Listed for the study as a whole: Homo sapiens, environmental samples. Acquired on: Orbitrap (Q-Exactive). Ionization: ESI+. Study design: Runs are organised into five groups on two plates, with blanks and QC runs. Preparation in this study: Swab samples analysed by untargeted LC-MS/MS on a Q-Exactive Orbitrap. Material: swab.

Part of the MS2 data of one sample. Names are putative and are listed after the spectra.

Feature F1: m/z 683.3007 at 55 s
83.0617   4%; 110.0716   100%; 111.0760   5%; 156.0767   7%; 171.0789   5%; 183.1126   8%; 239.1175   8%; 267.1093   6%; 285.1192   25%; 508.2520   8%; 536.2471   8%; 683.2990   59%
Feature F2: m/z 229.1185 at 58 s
84.0449   65% "C4H6NO+ from *C1CCC(=O)N1"; 86.0969   16% "C5H12N+"; 116.0708   24% "C5H10NO2+"; 118.0864   59% "C5H12NO2+"; 119.0899   4%; 138.0913   9% "C8H12NO+ loss of C2H5NO3"; 155.1177   8% "C8H15N2O+ loss of C2H2O3"; 183.1127   100% "C9H15N2O2+ loss of CH2O2"; 184.1162   12%; 229.1182   14% "precursor"
Feature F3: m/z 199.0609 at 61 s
95.0496   29% "C6H7O+"; 123.0442   19% "C7H7O2+ loss of C2H4O3"; 136.0756   4%; 140.0468   100% "C7H8O3+•"; 141.0498   9%; 153.0909   4%; 155.0702   24% "C8H11O3+ loss of CO2"; 164.0704   9%; 171.0853   4%; 181.0495   6% "C9H9O4+ loss of H2O"
Feature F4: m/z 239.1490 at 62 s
89.0602   100% "C4H9O2+"; 90.0635   5%; 133.0860   45% "C6H13O3+"; 177.1121   4% "C8H17O4+ loss of C2H6O2"; 239.1485   10% "precursor"
Feature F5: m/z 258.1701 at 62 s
81.0706   5% "C6H9+"; 84.0458   2%; 84.0814   6% "C5H10N+"; 86.0970   7% "C5H12N+"; 89.0602   5% "C4H9O2+"; 90.0645   3%; 95.0506   2%; 95.0871   3%; 99.0445   4% "C5H7O2+"; 107.0871   2%; 109.0653   3% "C7H9O+"; 111.0822   2%; 121.0665   2%; 123.1170   24% "C9H15+"; 124.1218   3%; 125.0978   2%; 129.0677   3%; 130.0881   2%; 132.1021   7% "C6H14NO2+"; 133.0864   3% "C6H13O3+"; 134.0910   3%; 138.0931   3%; 139.0771   2%; 140.1451   4%; 143.1198   2%; 156.1023   3% "C8H14NO2+"; 171.0877   4%; 180.0932   3%; 181.0976   8%; 189.1235   5%; 199.1077   6%; 212.1683   2%; 231.0811   4%; 240.1571   6%; 241.1583   2%; 258.1697   100% "precursor"
Feature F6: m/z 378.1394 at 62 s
85.0290   11% "C4H5O2+"; 95.0496   7% "C6H7O+"; 123.0443   14% "C7H7O2+"; 140.0469   47% "C7H8O3+•"; 141.0502   4%; 155.0703   64% "C8H11O3+"; 156.0737   7%; 180.0871   4% "C6H14NO5+"; 181.0494   9% "C9H9O4+"; 199.0602   100% "C9H11O5+"; 200.0636   13%
Feature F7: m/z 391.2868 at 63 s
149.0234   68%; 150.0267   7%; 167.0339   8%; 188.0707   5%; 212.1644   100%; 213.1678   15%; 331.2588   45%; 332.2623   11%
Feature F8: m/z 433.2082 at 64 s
146.0600   21% "C9H8NO+"; 188.0705   100% "C11H10NO2+"; 189.0739   14%; 205.0971   31% "C11H13N2O2+"; 206.1005   5%
Feature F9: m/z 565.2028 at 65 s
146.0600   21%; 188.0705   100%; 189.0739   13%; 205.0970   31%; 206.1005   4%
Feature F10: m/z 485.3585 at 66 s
84.0813   8% "C5H10N+"; 102.0917   84% "C5H12NO+"; 103.0950   5%; 123.1170   6% "C9H15+"; 128.1072   6% "C7H14NO+"; 184.1695   50% "C11H22NO+"; 185.1729   7%; 188.0706   6% "C11H10NO2+"; 202.1072   10% "C9H16NO4+"; 302.1960   11% "C15H28NO5+"; 385.2691   8% "C20H37N2O5+"; 485.3582   100% "precursor"
Feature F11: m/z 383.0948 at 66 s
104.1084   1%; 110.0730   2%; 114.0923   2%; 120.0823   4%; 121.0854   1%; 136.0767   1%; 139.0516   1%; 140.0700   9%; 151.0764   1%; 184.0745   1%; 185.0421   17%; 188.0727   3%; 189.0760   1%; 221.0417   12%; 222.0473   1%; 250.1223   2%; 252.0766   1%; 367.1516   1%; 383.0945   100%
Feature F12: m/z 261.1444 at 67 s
84.0450   29% "C4H6NO+"; 86.0970   100% "C5H12N+"; 87.1002   6%; 130.0500   17% "C5H8NO3+"; 132.1020   71% "C6H14NO2+"; 133.1055   6%; 198.1124   19% "C10H16NO3+ loss of CH5NO2"; 244.1176   13% "C11H18NO5+ loss of NH3"
Feature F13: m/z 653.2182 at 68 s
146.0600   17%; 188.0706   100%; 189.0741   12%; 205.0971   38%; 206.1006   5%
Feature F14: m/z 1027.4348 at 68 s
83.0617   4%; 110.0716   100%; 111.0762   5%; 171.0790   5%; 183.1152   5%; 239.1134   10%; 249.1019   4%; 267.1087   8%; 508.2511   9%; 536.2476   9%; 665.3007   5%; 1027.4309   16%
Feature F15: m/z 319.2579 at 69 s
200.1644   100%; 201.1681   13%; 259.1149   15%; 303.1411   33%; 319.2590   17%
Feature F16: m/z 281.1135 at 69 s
88.0398   28% "C3H6NO2+"; 91.0546   7% "C7H7+ benzyl/tropylium"; 120.0810   100% "C8H10N+ phenylalanine immonium"; 121.0844   12%; 130.0666   4%; 131.0511   4%; 149.0616   4%; 152.0316   5%; 166.0862   78% "C9H12NO2+"; 167.0897   10%; 172.0781   4%; 175.0867   25% "C10H11N2O+"; 176.0924   5%; 200.0706   28% "C12H10NO2+ loss of CH7NO3"; 201.0766   5%; 217.0970   6% "C12H13N2O2+ loss of CH2O2 + H2O"; 221.0928   14% "C11H13N2O3+ from *C(N)C(O)=NC(Cc1ccccc1)C(=O)O"; 223.0978   7%; 225.1099   8%; 235.1078   27% "C12H15N2O3+ loss of CH2O2"; 246.0758   15% "C13H12NO4+ loss of H2O + NH3"; 263.1049   6%
Feature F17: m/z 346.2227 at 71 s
81.0704   5% "C6H9+"; 84.0814   4% "C5H10N+"; 102.0917   100% "C5H12NO+"; 103.0950   6%; 123.1170   20% "C9H15+"; 128.1071   4% "C7H14NO+"; 144.1019   7% "C7H14NO2+"; 145.0496   5% "C6H9O4+"; 346.2221   52% "precursor"
Feature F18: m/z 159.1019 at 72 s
81.0705   14% "C6H9+ loss of C2H6O3"; 95.0860   8% "C7H11+ loss of CH2O2 + H2O"; 97.0652   100% "C6H9O+ loss of C2H6O2"; 98.0685   8%; 99.0808   19% "C6H11O+ loss of C2H4O2"; 113.9639   7%; 123.0806   8% "C8H11O+ loss of 2 H2O"; 128.9508   5%; 141.0909   45% "C8H13O2+ loss of H2O"; 142.0943   5%

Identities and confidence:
F1 (683.3007): Not annotated.
F2 (229.1185): Putatively Pyroglutamylvaline (C10H16N2O4, [M+H]+): C1(=O)CCC(C(=O)NC(C(=O)O)C(C)C)N1
F3 (199.0609): Formula C9H10O5, ion [M+H]+. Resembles Syringic acid (COc1cc(C(=O)O)cc(OC)c1O) but not peak for peak; possibly an isomer. May be an in-source fragment of F6.
F4 (239.1490): Ion formula C10H23O6+; adduct and structure open. Likely class: Organooxygen compounds. May be an in-source fragment.
F5 (258.1701): Ion formula C13H24NO4+; adduct and structure open.
F6 (378.1394): [M+NH4]+ of C15H20O10: Glucosyringic acid, COc1cc(C(=O)O)cc(OC)c1OC1OC(CO)C(O)C(O)C1O, or an isomer much like it. Likely class: Tannins.
Chance of each structure for C15H20O10 [M+NH4]+: Glucosyringic acid, COc1cc(C(=O)O)cc(OC)c1OC1OC(CO)C(O)C(O)C1O 0.40 | Benzoic acid + 1O, 2MeO, O-Hex, COc1cc(C(=O)OC2OC(CO)C(O)C(O)C2O)cc(OC)c1O 0.12 | other 0.48
F7 (391.2868): No annotation.
F8 (433.2082): C21H29N4O6+; most likely C21H28N4O6 as [M+H]+. No structure assigned.
F9 (565.2028): Not annotated.
F10 (485.3585): C26H49N2O6+; most likely C26H48N2O6 as [M+H]+. No structure assigned.
Chance of each structure for C26H48N2O6 [M+H]+: CC1(C)CC(OC(=O)CCC(=O)OC2CC(C)(C)N(CCO)C(C)(C)C2)CC(C)(C)N1CCO 0.49 | CCON1C(C)(C)CC(OC(=O)CCC(=O)OC2CC(C)(C)N(OCC)C(C)(C)C2)CC1(C)C 0.05 | other 0.46
F11 (383.0948): Not annotated.
F12 (261.1444): C11H20N2O5, seen as [M+H]+. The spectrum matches gamma-Glutamylleucine, CC(C)CC(NC(=O)CCC(N)C(=O)O)C(=O)O (MSI level 2). Regioisomers cannot be ruled out by MS2.
F13 (653.2182): Unassigned.
F14 (1027.4348): Unknown.
F15 (319.2579): Unknown.
F16 (281.1135): Putatively Asp-Phe (C13H16N2O5, [M+H]+): NC(CC(=O)O)C(O)=NC(Cc1ccccc1)C(=O)O
F17 (346.2227): C17H32NO6+; most likely C17H31NO6 as [M+H]+. No structure assigned.
Chance of each structure for C17H31NO6 [M+H]+: CC1(C)CC(OC(=O)CCC(=O)OCCO)CC(C)(C)N1CCO (in silico) 0.16 | CC1(C)CC(OCCOC(=O)CCC(=O)O)CC(C)(C)N1CCO (in silico) 0.05 | other 0.79
F18 (159.1019): C8H15O3+; most likely C8H14O3 as [M+H]+. No structure assigned.
